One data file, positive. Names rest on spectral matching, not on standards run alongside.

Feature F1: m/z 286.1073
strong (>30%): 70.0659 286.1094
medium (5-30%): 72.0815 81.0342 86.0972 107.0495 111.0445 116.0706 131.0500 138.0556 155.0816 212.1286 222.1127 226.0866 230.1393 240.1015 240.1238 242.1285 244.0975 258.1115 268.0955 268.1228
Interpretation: Composition C16H16NO4+; not identified further. Retention time: 8.1 min.
Assigned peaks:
70.0659 C4H8N+
72.0815 C4H10N+
81.0342 C5H5O+
107.0495 C7H7O+
111.0445 C6H7O2+
116.0706 C5H10NO2+
131.0500 C9H7O+
138.0556 C7H8NO2+
226.0866 C14H12NO2+ (loss of C2H4O2)
244.0975 C14H14NO3+ (loss of C2H2O)
286.1094 precursor

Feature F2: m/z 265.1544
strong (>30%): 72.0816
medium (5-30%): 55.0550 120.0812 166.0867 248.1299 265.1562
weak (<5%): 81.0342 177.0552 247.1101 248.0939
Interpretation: Valylphenylalanine, C14H20N2O3, [M+H]+, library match (level 2). SMILES CC(C)C(N)C(O)=NC(Cc1ccccc1)C(=O)O. Retention time: 8.2 min.
Assigned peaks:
55.0550 C4H7+
72.0816 C4H10N+
120.0812 C8H10N+ phenylalanine immonium
166.0867 C9H12NO2+ (loss of C5H9NO)
265.1562 precursor

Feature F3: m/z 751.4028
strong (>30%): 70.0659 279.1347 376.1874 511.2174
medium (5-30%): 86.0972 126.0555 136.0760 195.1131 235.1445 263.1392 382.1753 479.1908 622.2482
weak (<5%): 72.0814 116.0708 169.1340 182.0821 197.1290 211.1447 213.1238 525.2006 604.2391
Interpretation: Likely formula C39H54N6O9 ([M+H]+, ion C39H55N6O9+). Retention time: 8.2 min.
Assigned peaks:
70.0659 C4H8N+
72.0814 C4H10N+
86.0972 C5H12N+
126.0555 C6H8NO2+
136.0760 C8H10NO+
195.1131 C10H15N2O2+
235.1445 C13H19N2O2+
279.1347 C14H19N2O4+
376.1874 C19H26N3O5+
479.1908 C20H27N6O8+
511.2174 C21H31N6O9+
Chance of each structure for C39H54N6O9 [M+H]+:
CCC(C)C(NC(=O)C(NC(=O)C(N)Cc1ccc(O)cc1)C(C)C)C(=O)N1CCCC1C(=O)N1CCCC1C(=O)NC(Cc1ccc(O)cc1)C(=O)O (in silico) (0.07)
CC(C)CC(NC(=O)C(NC(=O)C(N)Cc1ccc(O)cc1)C(C)C)C(=O)N1CCCC1C(=O)N1CCCC1C(=O)NC(Cc1ccc(O)cc1)C(=O)O (in silico) (0.06)
something else (0.87)

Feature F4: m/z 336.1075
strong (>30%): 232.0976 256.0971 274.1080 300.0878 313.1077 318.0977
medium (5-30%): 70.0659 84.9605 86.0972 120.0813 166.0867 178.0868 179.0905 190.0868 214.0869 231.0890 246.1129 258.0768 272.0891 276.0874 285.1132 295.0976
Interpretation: Likely formula C16H17NO7 ([M+H]+, ion C16H18NO7+). Retention time: 8.2 min.
Assigned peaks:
70.0659 C4H8N+
86.0972 C5H12N+
120.0813 C8H10N+
166.0867 C9H12NO2+
178.0868 C10H12NO2+
190.0868 C11H12NO2+
214.0869 C13H12NO2+
232.0976 C13H14NO3+
246.1129 C14H16NO3+ (loss of C2H2O4)
256.0971 C15H14NO3+ (loss of CH4O4)
258.0768 C14H12NO4+ (loss of C2H6O3)
274.1080 C15H16NO4+ (loss of CH2O3)
276.0874 C14H14NO5+ (loss of C2H4O2)
300.0878 C16H14NO5+ (loss of 2 H2O)
318.0977 C16H16NO6+ (loss of H2O)

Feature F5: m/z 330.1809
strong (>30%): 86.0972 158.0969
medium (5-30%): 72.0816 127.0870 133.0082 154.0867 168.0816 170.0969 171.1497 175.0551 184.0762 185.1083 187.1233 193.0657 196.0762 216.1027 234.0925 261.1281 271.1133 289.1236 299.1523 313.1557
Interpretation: Likely formula C18H23N3O3 ([M+H]+, ion C18H24N3O3+). Retention time: 8.2 min.
Assigned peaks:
72.0816 C4H10N+
86.0972 C5H12N+
127.0870 C6H11N2O+
154.0867 C8H12NO2+
158.0969 C11H12N+
168.0816 C12H10N+
170.0969 C12H12N+
171.1497 C9H19N2O+
184.0762 C12H10NO+
185.1083 C12H13N2+
187.1233 C12H15N2+
196.0762 C13H10NO+
216.1027 C13H14NO2+
234.0925 C16H12NO+ (loss of C2H12N2O2)
261.1281 C17H15N3+•
313.1557 C18H21N2O3+ (loss of NH3)

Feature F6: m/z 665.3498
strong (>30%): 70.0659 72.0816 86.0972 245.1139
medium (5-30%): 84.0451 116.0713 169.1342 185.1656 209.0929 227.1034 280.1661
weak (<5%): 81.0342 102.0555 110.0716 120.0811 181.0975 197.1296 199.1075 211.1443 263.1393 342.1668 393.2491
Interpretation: Likely formula C31H48N6O10 ([M+H]+, ion C31H49N6O10+). Retention time: 8.2 min.
Assigned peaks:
70.0659 C4H8N+
72.0816 C4H10N+
84.0451 C4H6NO+
86.0972 C5H12N+
116.0713 C5H10NO2+
120.0811 C8H10N+
169.1342 C9H17N2O+
185.1656 C10H21N2O+
197.1296 C10H17N2O2+
209.0929 C10H13N2O3+
227.1034 C10H15N2O4+
245.1139 C10H17N2O5+
280.1661 C14H22N3O3+
393.2491 C19H37O8+

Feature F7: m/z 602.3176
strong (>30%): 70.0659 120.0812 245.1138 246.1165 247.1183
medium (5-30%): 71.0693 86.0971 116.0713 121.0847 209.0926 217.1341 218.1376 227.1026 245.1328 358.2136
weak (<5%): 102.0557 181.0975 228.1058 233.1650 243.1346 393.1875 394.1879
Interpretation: Likely formula C30H43N5O8 ([M+H]+, ion C30H44N5O8+). Retention time: 8.2 min.
Assigned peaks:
70.0659 C4H8N+
86.0971 C5H12N+
102.0557 C4H8NO2+
116.0713 C5H10NO2+
120.0812 C8H10N+
181.0975 C9H13N2O2+
209.0926 C10H13N2O3+
217.1341 C13H17N2O+
227.1026 C8H13N5O3+•
245.1138 C10H17N2O5+
245.1328 C19H17+
246.1165 C17H14N2+•
247.1183 C11H19O6+
358.2136 C20H28N3O3+

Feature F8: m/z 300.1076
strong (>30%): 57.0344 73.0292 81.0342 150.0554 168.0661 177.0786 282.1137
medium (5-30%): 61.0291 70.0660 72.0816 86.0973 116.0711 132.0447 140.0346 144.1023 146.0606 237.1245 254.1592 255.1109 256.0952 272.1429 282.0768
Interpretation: Likely formula C13H17NO7 ([M+H]+, ion C13H18NO7+). Retention time: 8.2 min.
Assigned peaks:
57.0344 C3H5O+
61.0291 C2H5O2+
70.0660 C4H8N+
72.0816 C4H10N+
73.0292 C3H5O2+
81.0342 C5H5O+
86.0973 C5H12N+
116.0711 C5H10NO2+
132.0447 C8H6NO+
140.0346 C6H6NO3+
144.1023 C7H14NO2+
146.0606 C9H8NO+
150.0554 C8H8NO2+
168.0661 C8H10NO3+
177.0786 C10H11NO2+•
255.1109 C12H17NO5+•
256.0952 C12H16O6+•

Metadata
Source given for the study: cereal vinegar sediment (food)
Acquired on: Q Exactive HF-X
Study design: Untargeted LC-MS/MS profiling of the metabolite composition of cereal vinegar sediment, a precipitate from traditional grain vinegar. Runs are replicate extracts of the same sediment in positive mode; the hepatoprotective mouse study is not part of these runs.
Method: positive mode, HSS T3, Q Exactive HF-X
Extract: 80% methanol
Material: cereal vinegar sediment
Dataset: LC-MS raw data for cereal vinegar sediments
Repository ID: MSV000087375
